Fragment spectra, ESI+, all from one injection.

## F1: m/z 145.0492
53.0391: 4
55.0183: 5 "C3H3O+ (C3H6O3 lost)"
57.0339: 6 "C3H5O+ (C3H4O3 lost)"
62.9294: 4
69.0338: 13 "C4H5O+ (C2H4O3 lost)"
71.0494: 28 "C4H7O+ (C2H2O3 lost)"
81.0145: 7
81.0336: 11 "C5H5O+ (CH2O2 + H2O lost)"
84.9598: 14
85.0285: 20 "C4H5O2+ (C2H4O2 lost)"
90.0196: 5
97.0284: 19 "C5H5O2+ (CH4O2 lost)"
99.0440: 100 "C5H7O2+ (CH2O2 lost)"
109.0285: 5 "C6H5O2+ (2 H2O lost)"
121.9661: 21
122.0192: 33
127.0389: 30 "C6H7O3+ (H2O lost)"
145.0496: 27 "precursor"
Composition C6H9O4+; not identified further. (p = 1.00). RT = 179 s

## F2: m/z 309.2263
57.0340: 10 "C3H5O+"
59.0496: 100 "C3H7O+"
89.0598: 3
117.0910: 20 "C6H13O2+"
175.1329: 4
Likely formula C15H32O6 ([M+H]+, ion C15H33O6+). Likely class: Organooxygen compounds. (p = 0.99). RT = 148 s.
Ranked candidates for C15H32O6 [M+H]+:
PPG (5), CC(O)COC(C)COC(C)COC(C)COC(C)CO: 28%
CC(O)COCC(C)OC(C)COCC(C)OC(C)CO: 8%
CC(O)COC(C)COCC(C)OCC(C)OCC(C)O: 4%
OCCCOCCCOCCCOCCCOCCCO: 3%
something else: 57%

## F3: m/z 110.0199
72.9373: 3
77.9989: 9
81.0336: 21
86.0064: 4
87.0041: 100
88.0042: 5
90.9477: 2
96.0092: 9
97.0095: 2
No confident match or formula. RT = 177 s

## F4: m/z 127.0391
69.0338: 2
81.0337: 37 "C5H5O+ (CH2O2 lost)"
109.0284: 100 "C6H5O2+ (H2O lost)"
110.0318: 4
127.0390: 11 "precursor"
Composition C6H7O3+; not identified further. May be an in-source fragment. (p = 1.00). RT = 141 s

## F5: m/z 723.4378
73.0650: 2
87.0442: 20 "C4H7O2+"
89.0598: 100 "C4H9O2+"
117.0910: 2
131.0703: 5 "C6H11O3+"
133.0860: 53
175.0966: 2
177.1122: 10
[M+H]+ of C32H66O17: HO-PEG16-OH, OCCOCCOCCOCCOCCOCCOCCOCCOCCOCCOCCOCCOCCOCCOCCOCCO. Likely class: Organooxygen compounds. (p = 0.95). RT = 137 s.
Ranked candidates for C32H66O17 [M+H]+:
HO-PEG16-OH, OCCOCCOCCOCCOCCOCCOCCOCCOCCOCCOCCOCCOCCOCCOCCOCCO: 95%
something else: 5%

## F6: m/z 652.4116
73.0650: 2 "C4H9O+"
87.0441: 15 "C4H7O2+"
89.0597: 100 "C4H9O2+"
107.0702: 2
131.0703: 4 "C6H11O3+"
133.0859: 58
175.0966: 2 "C8H15O4+"
177.1121: 14
447.3463: 3
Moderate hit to HO-PEG14-OH, OCCOCCOCCOCCOCCOCCOCCOCCOCCOCCOCCOCCOCCOCCO; C28H58O15 as [M+NH4]+. The formula is firmer than the structure. RT = 162 s

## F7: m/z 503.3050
73.0286: 2
87.0441: 10 "C4H7O2+"
89.0597: 100 "C4H9O2+"
107.0703: 2 "C4H11O3+"
131.0703: 3 "C6H11O3+"
133.0859: 55
177.1121: 12
447.3459: 3
[M+H]+ of undecaethylene glycol (C22H46O12); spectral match. OCCOCCOCCOCCOCCOCCOCCOCCOCCOCCOCCO Stereochemistry is not determined. Belongs to Organooxygen compounds. RT = 156 s

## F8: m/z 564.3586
87.0441: 11 "C4H7O2+"
89.0597: 100 "C4H9O2+"
90.0630: 2
131.0703: 3 "C6H11O3+"
133.0859: 59
177.1121: 15
221.1383: 2 "C10H21O5+"
447.3470: 3
547.3314: 2 "C24H51O13+ (NH3 lost)"
[M+NH4]+ of dodecaethylene glycol (C24H50O13); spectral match. O(CCOCCOCCOCCOCCOCCO)CCOCCOCCOCCOCCOCCO. Class: Organic oxygen compounds / Organooxygen compounds. RT = 148 s

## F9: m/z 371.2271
73.0286: 3
87.0441: 4 "C4H7O2+"
89.0597: 100 "C4H9O2+"
107.0703: 2
133.0859: 51
177.1121: 11
371.2275: 2 "precursor"
Composition C16H35O9+; not identified further. Likely class: Organooxygen compounds. (p = 0.99). RT = 176 s

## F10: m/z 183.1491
57.0703: 12 "C4H9+"
72.0810: 100 "C4H10N+"
100.0756: 15 "C5H10NO+ (C5H9N lost)"
113.9636: 8
131.9742: 3
156.1383: 9 "C9H18NO+ (HCN lost)"
Likely formula C10H18N2O ([M+H]+, ion C10H19N2O+). (p = 0.96). RT = 151 s

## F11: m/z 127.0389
69.0338: 2
81.0336: 36 "C5H5O+ (CH2O2 lost)"
84.9597: 3
109.0284: 100 "C6H5O2+ (H2O lost)"
110.0317: 4
127.0390: 10 "precursor"
Composition C6H7O3+; not identified further. (p = 1.00). RT = 106 s

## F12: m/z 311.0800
92.0494: 20 "C6H6N+"
108.0443: 31 "C6H6NO+"
110.0599: 2 "C6H8NO+"
127.0501: 2 "C5H7N2O2+"
154.0610: 3 "C6H8N3O2+"
155.0689: 4
156.0113: 62 "C6H6NO2S+"
156.0768: 72 "C6H10N3O2+"
173.0583: 3
218.0230: 11 "C6H8N3O4S+ (C6H7N lost)"
230.0793: 3
245.1031: 17 "C12H13N4O2+ (H2O2S lost)"
311.0800: 100 "precursor"
[M+H]+ of Sulfadimethoxine (C12H14N4O4S); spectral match. COc1cc(NS(=O)(=O)c2ccc(N)cc2)nc(OC)n1 Could also be Sulfadoxine (COc1ncnc(NS(=O)(=O)c2ccc(N)cc2)c1OC). Compound class: Benzene and substituted derivatives. RT = 158 s

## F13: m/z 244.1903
57.0703: 3
69.0702: 4
81.0699: 8 "C6H9+"
83.0857: 8 "C6H11+"
93.0699: 3
95.0855: 8 "C7H11+"
97.1011: 5 "C7H13+"
107.0855: 6 "C8H11+"
121.1011: 6 "C9H13+"
163.1482: 15 "C12H19+ (CH7NO3 lost)"
173.1322: 5 "C13H17+ (H9NO3 lost)"
180.1746: 31 "C12H22N+ (CH2O2 + H2O lost)"
181.1587: 5 "C12H21O+ (CH5NO2 lost)"
198.1854: 5 "C12H24NO+ (CH2O2 lost)"
208.1699: 7 "C13H22NO+ (2 H2O lost)"
226.1802: 100 "C13H24NO2+ (H2O lost)"
226.2166: 6
227.1836: 5
Likely formula C13H25NO3 ([M+H]+, ion C13H26NO3+). Likely class: Fatty Acyls. (p = 0.98). RT = 182 s.
Ranked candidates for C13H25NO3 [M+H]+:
13-amino-13-oxotridecanoic acid, NC(=O)CCCCCCCCCCCC(=O)O (in silico): 21%
something else: 79%

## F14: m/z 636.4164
87.0441: 12 "C4H7O2+"
89.0597: 100 "C4H9O2+"
90.0631: 2
131.0703: 4 "C6H11O3+"
133.0859: 64
134.0893: 2
175.0965: 2
177.1122: 18
221.1385: 3
Likely formula C28H58O14 ([M+NH4]+, ion C28H62NO14+). Likely class: Organooxygen compounds. (p = 0.94). RT = 129 s.
Ranked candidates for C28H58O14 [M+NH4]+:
CCOCCOCCOCCOCCOCCOCCOCCOCCOCCOCCOCCOCCOCCO: 19%
OCCOCCOCCOCCOCCOCCOCCCCOCCOCCOCCOCCOCCOCCO (in silico): 13%
something else: 68%

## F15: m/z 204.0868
60.0449: 100 "C2H6NO+"
68.0498: 6 "C4H6N+"
84.0445: 4 "C4H6NO+"
85.0285: 6 "C4H5O2+"
96.0444: 20 "C5H6NO+"
97.0285: 14 "C5H5O2+"
99.0442: 3 "C5H7O2+"
110.0601: 5 "C6H8NO+ (C2H6O4 lost)"
114.0550: 28 "C5H8NO2+ (C3H6O3 lost)"
126.0551: 12 "C6H8NO2+ (C2H6O3 lost)"
127.0389: 2 "C6H7O3+ (C2H7NO2 lost)"
138.0551: 6 "C7H8NO2+ (CH6O3 lost)"
145.0497: 4 "C6H9O4+ (C2H5NO lost)"
156.0658: 2 "C7H10NO3+ (CH4O2 lost)"
168.0656: 6 "C8H10NO3+ (2 H2O lost)"
183.0777: 3
186.0760: 4 "C8H12NO4+ (H2O lost)"
204.0867: 32 "precursor"
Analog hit: Glucosamine | NC1C(O)OC(CO)C(O)C1O | [M+H-H2O]+ | delta +42.0106 | +C2H2O. That gives C8H14NO5+. The formula is firmer than the structure. RT = 105 s

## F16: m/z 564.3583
87.0441: 9 "C4H7O2+"
89.0597: 100 "C4H9O2+"
90.0630: 2
131.0703: 3 "C6H11O3+"
133.0859: 62
134.0892: 2
177.1122: 16
221.1385: 2 "C10H21O5+"
503.3061: 3 "C22H47O12+ (C2H7NO lost)"
Tentative: dodecaethylene glycol (C24H50O13, [M+NH4]+), OCCOCCOCCOCCOCCOCCOCCOCCOCCOCCOCCOCCO, or a close isomer. Class: Organooxygen compounds. RT = 122 s

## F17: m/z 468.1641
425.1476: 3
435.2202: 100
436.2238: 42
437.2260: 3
Unknown. RT = 115 s

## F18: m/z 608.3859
87.0442: 11 "C4H7O2+"
89.0598: 100 "C4H9O2+"
90.0630: 2
131.0704: 3
133.0860: 58
177.1122: 15
221.1385: 2 "C10H21O5+"
[M+NH4]+ of C26H54O14. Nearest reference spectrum HO-PEG13-OH, OCCOCCOCCOCCOCCOCCOCCOCCOCCOCCOCCOCCOCCO; the fit is partial, so an isomer is as likely. RT = 126 s

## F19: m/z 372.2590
87.0442: 2
89.0598: 100 "C4H9O2+"
90.0630: 2
133.0860: 84
134.0892: 3
177.1123: 22
221.1387: 4
239.1490: 4 "C10H23O6+"
283.1748: 4 "C12H27O7+ (C4H11NO lost)"
327.2011: 54 "C14H31O8+ (C2H7N lost)"
328.2042: 5
372.2594: 6 "precursor"
Likely formula C16H34O8 ([M+NH4]+, ion C16H38NO8+). Likely class: Organooxygen compounds. (p = 0.95). RT = 100 s.
Ranked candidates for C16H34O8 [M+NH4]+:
CCOCCOCCOCCOCCOCCOCCOCCO: 20%
something else: 80%

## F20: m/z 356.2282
73.0287: 87 "C3H5O2+"
89.0597: 100 "C4H9O2+"
90.0631: 9
133.0859: 44
134.0887: 7
201.8361: 5
301.3073: 6
313.7570: 6
Likely formula C15H30O8 ([M+NH4]+, ion C15H34NO8+). (p = 0.97). RT = 113 s.
Ranked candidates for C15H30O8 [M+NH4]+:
CCOC(=O)CCOCCOCCOCCOCCOCCO: 18%
O=CCCOCCOCCOCCOCCOCCOCCO (in silico): 13%
OCCOCCOCCOCCOCCOCCOCC1CO1: 6%
something else: 63%

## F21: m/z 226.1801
55.0548: 12 "C4H7+"
57.0702: 10 "C4H9+"
67.0547: 13 "C5H7+"
69.0702: 13 "C5H9+"
81.0700: 32 "C6H9+"
83.0856: 31 "C6H11+"
93.0699: 15 "C7H9+"
95.0854: 30 "C7H11+"
97.1012: 19 "C7H13+"
107.0854: 26 "C8H11+"
109.1012: 10 "C8H13+"
121.1011: 21 "C9H13+"
163.1481: 39 "C12H19+ (CH5NO2 lost)"
173.1326: 12
180.1746: 81 "C12H22N+ (CH2O2 lost)"
181.1588: 16 "C12H21O+ (CH3NO lost)"
198.1853: 10
226.1802: 100 "precursor"
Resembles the [M+H-H2O]+ spectrum of FA 13:1;O2 (m/z 227.1642); the precursor differs by +HN -O. That gives C13H24NO2+. Probably O replaced by NH (such as acid to amide); the site is not known. Treat the relationship as a lead only. RT = 182 s

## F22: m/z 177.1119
58.0418: 10
73.0287: 32 "C3H5O2+"
80.0546: 2
87.0441: 4 "C4H7O2+ (C4H10O2 lost)"
89.0598: 100 "C4H9O2+ (C4H8O2 lost)"
90.0631: 2
133.0859: 7
148.0969: 3
177.1122: 11
Composition C8H17O4+; not identified further. (p = 1.00). RT = 132 s

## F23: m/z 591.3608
73.0651: 2
87.0442: 14 "C4H7O2+"
89.0598: 100 "C4H9O2+"
131.0703: 3 "C6H11O3+"
133.0860: 51
177.1122: 10
447.3471: 3
[M+H]+, C26H54O14, O(CCO)CCOCCOCCOCCOCCOCCOCCOCCOCCOCCOCCOCCO, HO-PEG13-OH [level 2] Regioisomers cannot be ruled out by MS2. RT = 139 s

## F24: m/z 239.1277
57.0339: 5 "C3H5O+"
59.0496: 89 "C3H7O+"
73.0287: 4 "C3H5O2+"
89.0597: 94 "C4H9O2+"
105.0335: 100 "C7H5O+"
106.0368: 3
107.0701: 2
117.0911: 5 "C6H13O2+"
123.0439: 2
133.0859: 35
151.0963: 3
163.0754: 96 "C10H11O2+ (C3H8O2 lost)"
164.0785: 4
177.1122: 3
195.1230: 4
Likely formula C13H18O4 ([M+H]+, ion C13H19O4+). (p = 0.95). RT = 186 s.
Ranked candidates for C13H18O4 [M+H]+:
2-[2-(2-methoxyethoxy)ethoxy]-1-phenylethanone, COCCOCCOCC(=O)c1ccccc1: 14%
1-(2-hydroxypropoxy)propan-2-yl benzoate, CC(O)COCC(C)OC(=O)c1ccccc1: 9%
something else: 77%

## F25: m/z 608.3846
73.0651: 2 "C4H9O+"
87.0441: 13 "C4H7O2+"
89.0597: 100 "C4H9O2+"
131.0703: 4
133.0859: 57
175.0966: 2
177.1122: 13
447.3476: 3
[M+NH4]+ of C26H54O14. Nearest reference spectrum HO-PEG13-OH, OCCOCCOCCOCCOCCOCCOCCOCCOCCOCCOCCOCCOCCO; the fit is partial, so an isomer is as likely. RT = 147 s

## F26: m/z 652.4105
73.0651: 2 "C4H9O+"
87.0442: 14 "C4H7O2+"
89.0598: 100 "C4H9O2+"
131.0704: 4 "C6H11O3+"
133.0860: 57
177.1122: 14
Level 3: C28H58O15 | [M+NH4]+ | HO-PEG14-OH or isomer | OCCOCCOCCOCCOCCOCCOCCOCCOCCOCCOCCOCCOCCOCCO. RT = 129 s

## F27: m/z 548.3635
87.0442: 9 "C4H7O2+"
89.0598: 100 "C4H9O2+"
131.0703: 3
133.0860: 69
134.0893: 2
177.1123: 20
221.1387: 3
503.3060: 5 "C22H47O12+ (C2H7N lost)"
548.3640: 2 "precursor"
Likely formula C24H50O12 ([M+NH4]+, ion C24H54NO12+). Likely class: Organooxygen compounds. (p = 0.95). RT = 122 s.
Ranked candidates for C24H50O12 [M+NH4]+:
CCOCCOCCOCCOCCOCCOCCOCCOCCOCCOCCOCCO (in silico): 13%
something else: 87%

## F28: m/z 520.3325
87.0441: 7 "C4H7O2+"
89.0597: 100 "C4H9O2+"
90.0630: 2
131.0702: 3 "C6H11O3+"
133.0859: 59
134.0892: 2
177.1121: 16
221.1385: 2 "C10H21O5+"
459.2799: 7
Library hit: undecaethylene glycol; C22H46O12; [M+NH4]+; OCCOCCOCCOCCOCCOCCOCCOCCOCCOCCOCCO. (Organooxygen compounds). RT = 118 s

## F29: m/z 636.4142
87.0442: 16 "C4H7O2+"
89.0597: 100 "C4H9O2+"
90.0630: 3
131.0703: 6 "C6H11O3+"
133.0859: 56
134.0892: 6
177.1120: 13
Likely formula C28H58O14 ([M+NH4]+, ion C28H62NO14+). Likely class: Organooxygen compounds. (p = 0.94). RT = 168 s.
Ranked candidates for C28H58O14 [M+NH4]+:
CCOCCOCCOCCOCCOCCOCCOCCOCCOCCOCCOCCOCCOCCO: 19%
OCCOCCOCCOCCOCCOCCOCCCCOCCOCCOCCOCCOCCOCCO (in silico): 13%
something else: 68%

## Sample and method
Source given for the study: environmental samples
Instrument: Q Exactive
Preparation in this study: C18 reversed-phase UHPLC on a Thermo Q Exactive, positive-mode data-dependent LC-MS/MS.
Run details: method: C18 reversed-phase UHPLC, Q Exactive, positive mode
Project: EMP 500 Metabolomics
